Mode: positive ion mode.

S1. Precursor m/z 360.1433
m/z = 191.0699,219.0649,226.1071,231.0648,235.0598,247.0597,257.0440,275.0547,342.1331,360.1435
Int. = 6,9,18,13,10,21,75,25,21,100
annotation = C11H11O3+,C12H11O4+,C11H16NO4+,C13H11O4+,C12H11O5+,C13H11O5+,C14H9O5+,C14H11O6+,C19H20NO5+,C19H22NO6+ (precursor)
Result: Ion C19H22NO6+, likely [M+H]+ of C19H21NO6; structure open. (p = 0.81). Eluted at 255 s.

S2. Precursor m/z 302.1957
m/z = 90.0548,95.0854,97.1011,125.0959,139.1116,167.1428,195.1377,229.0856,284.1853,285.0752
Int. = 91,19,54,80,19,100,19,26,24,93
annotation = C3H8NO2+,C7H11+,C7H13+,C8H13O+,C9H15O+,C11H19O+,C12H19O2+,-,C15H26NO4+,-
Result: Ion C15H28NO5+, likely [M+H]+ of C15H27NO5; structure open. Likely class: Carboxylic acids and derivatives. (p = 0.97). Eluted at 250 s.

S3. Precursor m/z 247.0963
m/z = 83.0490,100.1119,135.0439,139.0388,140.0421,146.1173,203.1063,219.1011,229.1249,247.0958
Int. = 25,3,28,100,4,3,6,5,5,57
annotation = C5H7O+,-,C8H7O2+,C7H7O3+,-,-,C13H15O2+,C13H15O3+,-,C14H15O4+ (precursor)
Result: The ion is C14H15O4+. (p = 1.00). Eluted at 249 s.
Chance of each structure: COc1cc(-c2c(C)cccc2O)oc(=O)c1C as [M+H]+ (in silico) (7%) | Infectopyrone, COc1cc(C(C)=CC(C)=CC(=O)O)oc(=O)c1C as [M+H-H2O]+ (6%) | COc1cc(=O)oc(C=CC=CC=CC=O)c1C as [M+H]+ (in silico) (3%) | not listed (84%)

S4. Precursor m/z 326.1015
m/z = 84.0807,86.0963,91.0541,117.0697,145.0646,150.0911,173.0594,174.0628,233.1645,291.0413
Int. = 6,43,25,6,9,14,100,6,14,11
annotation = -,-,C7H7+,C9H9+,C10H9O+,-,C11H9O2+,-,-,-
Result: The ion is C18H16NO5+. (p = 1.00). Eluted at 258 s.

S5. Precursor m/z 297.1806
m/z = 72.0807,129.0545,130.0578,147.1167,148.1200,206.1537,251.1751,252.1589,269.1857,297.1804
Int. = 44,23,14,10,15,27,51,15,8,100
annotation = C4H10N+,C6H9O3+,-,C11H15+,-,C13H20NO+,C14H23N2O2+,C14H22NO3+,C14H25N2O3+,C15H25N2O4+ (precursor)
Result: Best ion formula, uncertain: C15H25N2O4+. (p = 0.72). Eluted at 241 s.

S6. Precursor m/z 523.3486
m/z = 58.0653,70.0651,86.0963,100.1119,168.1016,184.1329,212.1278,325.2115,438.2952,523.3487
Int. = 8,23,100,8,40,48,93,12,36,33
annotation = C3H8N+,C4H8N+,C5H12N+,C6H14N+,C9H14NO2+,C10H18NO2+,C11H18NO3+,C17H29N2O4+,C23H40N3O5+,C27H47N4O6+ (precursor)
Result: Ion C27H47N4O6+, likely [M+H]+ of C27H46N4O6; structure open. Likely class: Peptidomimetics. (p = 0.97). Eluted at 262 s.

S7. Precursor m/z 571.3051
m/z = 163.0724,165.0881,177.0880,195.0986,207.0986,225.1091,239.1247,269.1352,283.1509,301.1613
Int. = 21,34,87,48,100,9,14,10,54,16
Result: No confident match or formula. Eluted at 261 s.

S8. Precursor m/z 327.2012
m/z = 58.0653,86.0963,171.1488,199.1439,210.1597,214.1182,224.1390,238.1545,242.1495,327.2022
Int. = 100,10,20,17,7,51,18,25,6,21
annotation = C3H8N+,C5H12N+,C9H19N2O+,C10H19N2O2+,C11H20N3O+,C9H16N3O3+,C11H18N3O2+,C12H20N3O2+,C11H20N3O3+,C15H27N4O4+ (precursor)
Result: Ion C15H27N4O4+, likely [M+H]+ of C15H26N4O4; structure open. Likely class: Carboxylic acids and derivatives. (p = 0.99). Eluted at 248 s.

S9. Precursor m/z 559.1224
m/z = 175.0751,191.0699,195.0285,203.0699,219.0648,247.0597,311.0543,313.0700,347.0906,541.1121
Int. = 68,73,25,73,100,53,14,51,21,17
annotation = C11H11O2+,C11H11O3+,C9H7O5+,C12H11O3+,C12H11O4+,C13H11O5+,C17H11O6+,C17H13O6+,C21H15O5+,C30H21O10+
Result: Ion C30H23O11+, likely [M+H]+ of C30H22O11; structure open. (p = 0.89). Eluted at 262 s.

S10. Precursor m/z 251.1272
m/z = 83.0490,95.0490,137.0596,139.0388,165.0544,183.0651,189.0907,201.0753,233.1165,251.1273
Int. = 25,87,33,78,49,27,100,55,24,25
annotation = C5H7O+,C6H7O+,C8H9O2+,C7H7O3+,C9H9O3+,C9H11O4+,C12H13O2+,-,C14H17O3+,C14H19O4+ (precursor)
Result: The ion is C14H19O4+. (p = 1.00). Eluted at 249 s.

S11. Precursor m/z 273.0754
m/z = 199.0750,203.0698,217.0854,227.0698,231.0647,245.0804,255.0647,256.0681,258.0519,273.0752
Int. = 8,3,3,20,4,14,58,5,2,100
annotation = C13H11O2+,C12H11O3+,C13H13O3+,C14H11O3+,C13H11O4+,C14H13O4+,C15H11O4+,-,-,C15H13O5+ (precursor)
Result: The ion is C15H13O5+. (p = 1.00). Eluted at 248 s.

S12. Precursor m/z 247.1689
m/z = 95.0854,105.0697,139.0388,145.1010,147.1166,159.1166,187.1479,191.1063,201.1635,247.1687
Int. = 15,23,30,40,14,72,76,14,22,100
annotation = C7H11+,C8H9+,-,C11H13+,C11H15+,C12H15+,C14H19+,C12H15O2+,C15H21+,C16H23O2+ (precursor)
Result: The ion is C16H23O2+. (p = 1.00). Eluted at 246 s.

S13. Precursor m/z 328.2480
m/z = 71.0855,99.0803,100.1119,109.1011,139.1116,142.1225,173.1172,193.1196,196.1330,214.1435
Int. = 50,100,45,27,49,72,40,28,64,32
annotation = C5H11+,C6H11O+,C6H14N+,C8H13+,C9H15O+,C8H16NO+,C9H17O3+,-,C11H18NO2+,C11H20NO3+
Result: The ion is C18H34NO4+. (p = 0.99). Eluted at 260 s.

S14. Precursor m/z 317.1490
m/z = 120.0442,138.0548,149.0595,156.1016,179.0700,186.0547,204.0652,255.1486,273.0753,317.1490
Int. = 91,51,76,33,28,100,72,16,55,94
annotation = C7H6NO+,C7H8NO2+,C9H9O2+,C8H14NO2+,C10H11O3+,C11H8NO2+,C11H10NO3+,C16H19N2O+,-,C17H21N2O4+ (precursor)
Result: Ion C17H21N2O4+, likely [M+H]+ of C17H20N2O4; structure open. (p = 0.78). Eluted at 254 s.

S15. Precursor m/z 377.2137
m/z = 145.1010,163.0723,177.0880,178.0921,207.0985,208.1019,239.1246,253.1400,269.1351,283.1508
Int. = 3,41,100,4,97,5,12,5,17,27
annotation = -,C6H7N6+,C7H9N6+,-,C8H11N6O+,-,-,C9H21N2O6+,-,C11H19N6O3+
Result: C14H28N6O6, [M+H]+, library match (level 2). SMILES COCN(CO)c1nc(N(COC)COC)nc(N(COC)COC)n1. Eluted at 260 s.

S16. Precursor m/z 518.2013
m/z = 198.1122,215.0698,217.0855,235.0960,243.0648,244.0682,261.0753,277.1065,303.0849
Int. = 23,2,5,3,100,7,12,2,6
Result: Unknown. Eluted at 254 s.

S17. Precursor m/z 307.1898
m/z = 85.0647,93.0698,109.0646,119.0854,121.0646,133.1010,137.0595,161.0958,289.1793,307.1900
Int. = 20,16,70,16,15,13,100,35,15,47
annotation = C5H9O+,C7H9+,C7H9O+,C9H11+,C8H9O+,C10H13+,C8H9O2+,C11H13O+,C18H25O3+,C18H27O4+ (precursor)
Result: The ion is C18H27O4+. (p = 0.99). Eluted at 254 s.

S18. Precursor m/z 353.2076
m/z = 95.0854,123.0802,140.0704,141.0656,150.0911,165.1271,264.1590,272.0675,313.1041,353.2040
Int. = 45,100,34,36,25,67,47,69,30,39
annotation = C7H11+,C8H11O+,C7H10NO2+,C6H9N2O2+,C9H12NO+,C11H17O+,C15H22NO3+,-,-,C18H29N2O5+ (precursor)
Result: The ion is C18H29N2O5+. (p = 0.93). Eluted at 243 s.

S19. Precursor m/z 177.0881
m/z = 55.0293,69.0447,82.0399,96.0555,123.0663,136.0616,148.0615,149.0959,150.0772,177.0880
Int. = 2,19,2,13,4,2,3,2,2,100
annotation = C2H3N2+,C3H5N2+,C3H4N3+,C4H6N3+,C5H7N4+,C5H6N5+,C6H6N5+,-,C6H8N5+,C7H9N6+ (precursor)
Result: The ion is C7H9N6+. (p = 0.99). Eluted at 261 s.

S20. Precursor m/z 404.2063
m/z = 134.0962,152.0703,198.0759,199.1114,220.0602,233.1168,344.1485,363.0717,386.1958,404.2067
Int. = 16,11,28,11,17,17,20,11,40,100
annotation = C9H12N+,C8H10NO2+,C9H12NO4+,C14H15O+,C11H10NO4+,C14H17O3+,C19H22NO5+,-,C22H28NO5+,C22H30NO6+ (precursor)
Result: Ion C22H30NO6+, likely [M+H]+ of C22H29NO6; structure open. (p = 0.94). Eluted at 263 s.

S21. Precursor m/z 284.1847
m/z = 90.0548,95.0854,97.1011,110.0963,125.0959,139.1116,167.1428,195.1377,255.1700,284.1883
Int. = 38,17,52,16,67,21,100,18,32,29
annotation = C3H8NO2+,C7H11+,C7H13+,C7H12N+,C8H13O+,C9H15O+,C11H19O+,C12H19O2+,-,C15H26NO4+ (precursor)
Result: The ion is C15H26NO4+. Likely class: Carboxylic acids and derivatives. (p = 0.98). Eluted at 250 s.

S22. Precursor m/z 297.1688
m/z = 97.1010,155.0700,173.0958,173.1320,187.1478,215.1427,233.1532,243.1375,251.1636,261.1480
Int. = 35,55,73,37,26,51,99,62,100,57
annotation = C7H13+,C8H11O3+,-,C13H17+,C14H19+,C15H19O+,C15H21O2+,C16H19O2+,C15H23O3+,C16H21O3+
Result: The ion is C16H25O5+. (p = 0.99). Eluted at 256 s.

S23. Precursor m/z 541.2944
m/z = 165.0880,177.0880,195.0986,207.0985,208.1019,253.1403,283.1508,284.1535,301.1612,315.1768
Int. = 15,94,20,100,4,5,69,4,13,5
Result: Unknown. Eluted at 252 s.

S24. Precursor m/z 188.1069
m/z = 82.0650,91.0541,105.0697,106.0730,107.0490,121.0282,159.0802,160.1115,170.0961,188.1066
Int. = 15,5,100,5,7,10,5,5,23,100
annotation = C5H8N+,C7H7+,C8H9+,-,C7H7O+,-,C11H11O+,C11H14N+,C12H12N+,C12H14NO+ (precursor)
Result: The ion is C12H14NO+. (p = 0.95). Eluted at 252 s.
Chance of each structure for C12H13NO [M+H]+: 4-oxo-5-phenylhexanenitrile, CC(C(=O)CCC#N)c1ccccc1 (16%) | not listed (84%)

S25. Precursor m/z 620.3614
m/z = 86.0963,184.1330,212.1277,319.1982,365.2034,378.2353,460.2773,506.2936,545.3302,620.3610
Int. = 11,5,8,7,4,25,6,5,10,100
annotation = C5H12N+,C10H18NO2+,C11H18NO3+,-,-,-,-,C23H41N5NaO6+,C27H46N4NaO6+,C29H51N5NaO8+ (precursor)
Result: Ion C29H51N5NaO8+, likely [M+Na]+ of C29H51N5O8; structure open. Likely class: Carboxylic acids and derivatives. (p = 0.94). Eluted at 261 s.

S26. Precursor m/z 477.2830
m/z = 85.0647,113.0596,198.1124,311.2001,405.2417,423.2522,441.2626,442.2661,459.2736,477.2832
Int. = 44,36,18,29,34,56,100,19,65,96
annotation = C5H9O+,C6H9O2+,-,C21H27O2+,C27H33O3+,C27H35O4+,C27H37O5+,-,C27H39O6+,C27H41O7+ (precursor)
Result: The ion is C27H41O7+. (p = 1.00). Eluted at 241 s.

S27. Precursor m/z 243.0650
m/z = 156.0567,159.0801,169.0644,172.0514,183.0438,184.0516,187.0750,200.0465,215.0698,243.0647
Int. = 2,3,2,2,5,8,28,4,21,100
annotation = -,C11H11O+,C12H9O+,-,C12H7O2+,C12H8O2+•,C12H11O2+,C12H8O3+•,C13H11O3+,C14H11O4+ (precursor)
Result: The ion is C14H11O4+. May be an in-source fragment. (p = 1.00). Eluted at 255 s.

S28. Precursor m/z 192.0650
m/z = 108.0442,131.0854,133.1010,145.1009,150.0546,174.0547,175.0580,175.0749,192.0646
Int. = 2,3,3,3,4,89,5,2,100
annotation = -,-,-,-,C8H8NO2+,C10H8NO2+,-,-,C10H10NO3+ (precursor)
Result: The ion is C10H10NO3+. (p = 1.00). Eluted at 243 s.

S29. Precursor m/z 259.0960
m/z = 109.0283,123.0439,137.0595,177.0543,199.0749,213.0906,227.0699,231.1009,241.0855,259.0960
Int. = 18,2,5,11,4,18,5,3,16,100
annotation = C6H5O2+,C7H7O2+,C8H9O2+,C10H9O3+,C13H11O2+,C14H13O2+,C14H11O3+,C14H15O3+,C15H13O3+,C15H15O4+ (precursor)
Result: The ion is C15H15O4+. (p = 1.00). Eluted at 245 s.

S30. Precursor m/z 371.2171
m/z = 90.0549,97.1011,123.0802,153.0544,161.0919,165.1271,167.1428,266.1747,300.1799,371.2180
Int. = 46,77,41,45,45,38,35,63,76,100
annotation = C3H8NO2+,C7H13+,C8H11O+,C8H9O3+,C6H13N2O3+,C11H17O+,C11H19O+,C15H24NO3+,C15H26NO5+,C18H31N2O6+ (precursor)
Result: Best ion formula, uncertain: C18H31N2O6+. This ion alone may not settle the call. (p = 0.90). Eluted at 243 s.

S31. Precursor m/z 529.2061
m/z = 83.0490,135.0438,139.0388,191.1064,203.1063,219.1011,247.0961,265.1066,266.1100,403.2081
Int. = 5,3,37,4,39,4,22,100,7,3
annotation = C5H7O+,-,C7H7O3+,C12H15O2+,C13H15O2+,-,C14H15O4+,C14H17O5+,-,-
Result: The ion is C28H33O10+. (p = 0.99). Eluted at 258 s.

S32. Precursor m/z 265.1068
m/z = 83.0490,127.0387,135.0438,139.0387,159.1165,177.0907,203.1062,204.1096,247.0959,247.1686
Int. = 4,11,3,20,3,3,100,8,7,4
annotation = C5H7O+,C6H7O3+,-,C7H7O3+,-,-,C13H15O2+,-,C14H15O4+,-
Result: The ion is C14H17O5+. (p = 0.98). Eluted at 244 s.

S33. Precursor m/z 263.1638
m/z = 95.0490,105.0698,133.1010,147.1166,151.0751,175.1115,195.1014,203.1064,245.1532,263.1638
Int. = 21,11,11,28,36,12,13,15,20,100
annotation = C6H7O+,C8H9+,C10H13+,C11H15+,C9H11O2+,C12H15O+,C11H15O3+,C13H15O2+,C16H21O2+,C16H23O3+ (precursor)
Result: The ion is C16H23O3+. (p = 1.00). Eluted at 246 s.

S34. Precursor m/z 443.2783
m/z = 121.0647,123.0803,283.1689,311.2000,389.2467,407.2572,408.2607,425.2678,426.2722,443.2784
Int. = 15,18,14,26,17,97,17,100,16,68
annotation = C8H9O+,C8H11O+,C19H23O2+,C21H27O2+,C27H33O2+,C27H35O3+,-,C27H37O4+,-,C27H39O5+ (precursor)
Result: Level 4: C27H39O5+. Eluted at 259 s.

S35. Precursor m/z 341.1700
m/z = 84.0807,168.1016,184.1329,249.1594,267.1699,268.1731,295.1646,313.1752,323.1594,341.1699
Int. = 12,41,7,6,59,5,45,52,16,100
annotation = C5H10N+,C9H14NO2+,C10H18NO2+,C14H21N2O2+,C14H23N2O3+,-,C15H23N2O4+,C15H25N2O5+,C16H23N2O5+,C16H25N2O6+ (precursor)
Result: The ion is C16H25N2O6+. (p = 0.99). Eluted at 249 s.

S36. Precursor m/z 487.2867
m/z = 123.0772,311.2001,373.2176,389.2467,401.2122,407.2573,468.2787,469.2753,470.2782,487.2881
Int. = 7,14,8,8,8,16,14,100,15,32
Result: No annotation. Eluted at 254 s.

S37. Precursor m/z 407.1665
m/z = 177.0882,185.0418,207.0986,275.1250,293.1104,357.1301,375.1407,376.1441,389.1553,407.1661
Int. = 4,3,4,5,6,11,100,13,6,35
annotation = C9H14NaO2+,-,C10H16NaO3+,C14H20NaO4+,-,-,C18H24NaO7+,-,C19H26NaO7+,C19H28NaO8+ (precursor)
Result: Ion C19H28NaO8+, likely [M+Na]+ of C19H28O8; structure open. (p = 0.98). Eluted at 250 s.

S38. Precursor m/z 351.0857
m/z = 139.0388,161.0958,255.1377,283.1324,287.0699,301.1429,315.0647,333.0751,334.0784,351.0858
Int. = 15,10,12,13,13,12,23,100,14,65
annotation = C7H7O3+,-,-,-,C19H11O3+,-,C20H11O4+,C20H13O5+,-,C20H15O6+ (precursor)
Result: Ion C20H15O6+, likely [M+H]+ of C20H14O6; structure open. (p = 0.88). Eluted at 252 s.
Chance of each structure for C20H14O6 [M+H]+: Stemphyltoxin II, O=C1CCC2(O)c3c(ccc(O)c31)-c1ccc(O)c3c1C2C1OC1C3=O (10%) | O=C1C=Cc2c3c4c(c(O)ccc4c4ccc(O)c1c24)C(O)C(O)C3O (9%) | Alteichin, O=C1CC(O)C2c3c(ccc(O)c31)-c1ccc(O)c3c1C2(O)C=CC3=O (4%) | not listed (77%)

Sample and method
Instrument: Q Exactive
Run type: pooled QC
Method: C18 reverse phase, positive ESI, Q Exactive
Study: Chemical and Genetic Fungal Diversity
